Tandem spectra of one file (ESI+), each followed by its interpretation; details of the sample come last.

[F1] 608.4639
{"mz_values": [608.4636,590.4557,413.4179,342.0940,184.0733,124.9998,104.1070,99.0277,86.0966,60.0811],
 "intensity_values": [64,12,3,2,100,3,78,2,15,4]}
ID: Fragments are those of a lysophosphatidylcholine. Mass fits LPC 24:0, C32H66NO7P, as [M+H]+.

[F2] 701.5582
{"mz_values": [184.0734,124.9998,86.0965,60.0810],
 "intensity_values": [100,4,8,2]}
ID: Lipid: SM 34:2;O2 (C39H77N2O6P, [M+H]+).

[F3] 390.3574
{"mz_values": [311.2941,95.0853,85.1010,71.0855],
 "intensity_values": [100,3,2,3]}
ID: Ion formula C22H48NO4+; adduct and structure open.

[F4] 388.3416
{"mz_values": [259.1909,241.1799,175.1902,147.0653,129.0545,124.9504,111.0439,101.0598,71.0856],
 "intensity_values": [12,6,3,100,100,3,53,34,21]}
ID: Ion formula C22H46NO4+; adduct and structure open.

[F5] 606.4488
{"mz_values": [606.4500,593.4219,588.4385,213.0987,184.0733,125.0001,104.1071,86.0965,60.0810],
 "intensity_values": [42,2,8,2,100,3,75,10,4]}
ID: LPC 24:1, C32H64NO7P, [M+H]+; lysophosphatidylcholine by its class-specific fragments.

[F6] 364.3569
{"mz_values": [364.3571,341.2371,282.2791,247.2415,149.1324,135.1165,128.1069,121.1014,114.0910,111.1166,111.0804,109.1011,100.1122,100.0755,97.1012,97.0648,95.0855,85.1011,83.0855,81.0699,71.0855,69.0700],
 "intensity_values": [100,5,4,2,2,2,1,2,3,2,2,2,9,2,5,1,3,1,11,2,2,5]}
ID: Ion formula C24H46NO+; adduct and structure open.

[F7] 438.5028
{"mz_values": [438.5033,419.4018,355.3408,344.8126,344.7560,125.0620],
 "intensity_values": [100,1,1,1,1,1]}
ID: No annotation.

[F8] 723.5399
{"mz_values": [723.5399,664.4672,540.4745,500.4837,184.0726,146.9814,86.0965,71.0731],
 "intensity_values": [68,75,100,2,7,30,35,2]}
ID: Lipid SM 34:2;O2 (C39H77N2O6P, [M+Na]+); chains and positions are not fixed.

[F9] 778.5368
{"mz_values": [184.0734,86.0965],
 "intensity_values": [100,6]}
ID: Ion C44H77NO8P+, likely [M+H]+ of C44H76NO8P; structure open.

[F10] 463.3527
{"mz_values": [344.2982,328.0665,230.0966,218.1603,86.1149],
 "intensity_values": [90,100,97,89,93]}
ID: Not annotated.

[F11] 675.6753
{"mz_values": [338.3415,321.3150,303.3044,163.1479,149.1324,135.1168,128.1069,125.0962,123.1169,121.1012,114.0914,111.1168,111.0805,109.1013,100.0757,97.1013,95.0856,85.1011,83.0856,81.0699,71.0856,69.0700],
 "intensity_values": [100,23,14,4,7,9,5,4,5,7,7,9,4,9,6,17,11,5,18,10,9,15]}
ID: Ion formula C44H87N2O2+; adduct and structure open. Likely class: Fatty Acyls.

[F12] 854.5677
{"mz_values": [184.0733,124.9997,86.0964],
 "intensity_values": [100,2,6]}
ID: Lipid PC 42:10 (C50H80NO8P, [M+H]+); chains and positions are not fixed.

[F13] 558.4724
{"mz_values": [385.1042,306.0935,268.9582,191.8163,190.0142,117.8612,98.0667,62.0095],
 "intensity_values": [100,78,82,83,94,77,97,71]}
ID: Not annotated.

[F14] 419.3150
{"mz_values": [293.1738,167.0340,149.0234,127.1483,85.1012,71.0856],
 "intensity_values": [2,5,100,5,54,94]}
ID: Formula only (level 4): ion C26H43O4+; adduct uncertain.

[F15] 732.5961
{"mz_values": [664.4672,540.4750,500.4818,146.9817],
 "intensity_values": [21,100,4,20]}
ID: Unassigned.

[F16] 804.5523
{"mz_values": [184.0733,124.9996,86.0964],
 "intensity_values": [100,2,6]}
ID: Ion C46H79NO8P+, likely [M+H]+ of C46H78NO8P; structure open.

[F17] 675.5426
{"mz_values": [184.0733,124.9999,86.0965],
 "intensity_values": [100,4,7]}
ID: Lipid: SM 32:1;O2 (C37H75N2O6P, [M+H]+).

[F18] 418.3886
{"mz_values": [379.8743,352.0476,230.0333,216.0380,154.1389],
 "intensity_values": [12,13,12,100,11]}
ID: No confident match or formula.

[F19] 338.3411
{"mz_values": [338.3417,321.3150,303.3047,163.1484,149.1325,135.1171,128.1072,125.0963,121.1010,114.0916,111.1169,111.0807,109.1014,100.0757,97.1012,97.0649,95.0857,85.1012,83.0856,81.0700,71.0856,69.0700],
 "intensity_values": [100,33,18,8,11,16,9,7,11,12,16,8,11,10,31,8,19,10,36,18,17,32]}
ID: Ion formula C22H44NO+; adduct and structure open. May be an in-source fragment.

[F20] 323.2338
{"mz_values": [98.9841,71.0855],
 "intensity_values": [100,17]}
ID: Ion C16H36O4P+, likely [M+H]+ of C16H35O4P; structure open. Likely class: Organic phosphoric acids and derivatives.
Chance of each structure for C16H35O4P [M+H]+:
Bis(2-ethylhexyl) phosphate, CCCCC(CC)COP(=O)(O)OCC(CC)CCCC 30%
dioctyl hydrogen phosphate, CCCCCCCCOP(=O)(O)OCCCCCCCC 4%
bis(6-methylheptyl) hydrogen phosphate, CC(C)CCCCCOP(=O)(O)OCCCCCC(C)C 3%
not listed 63%
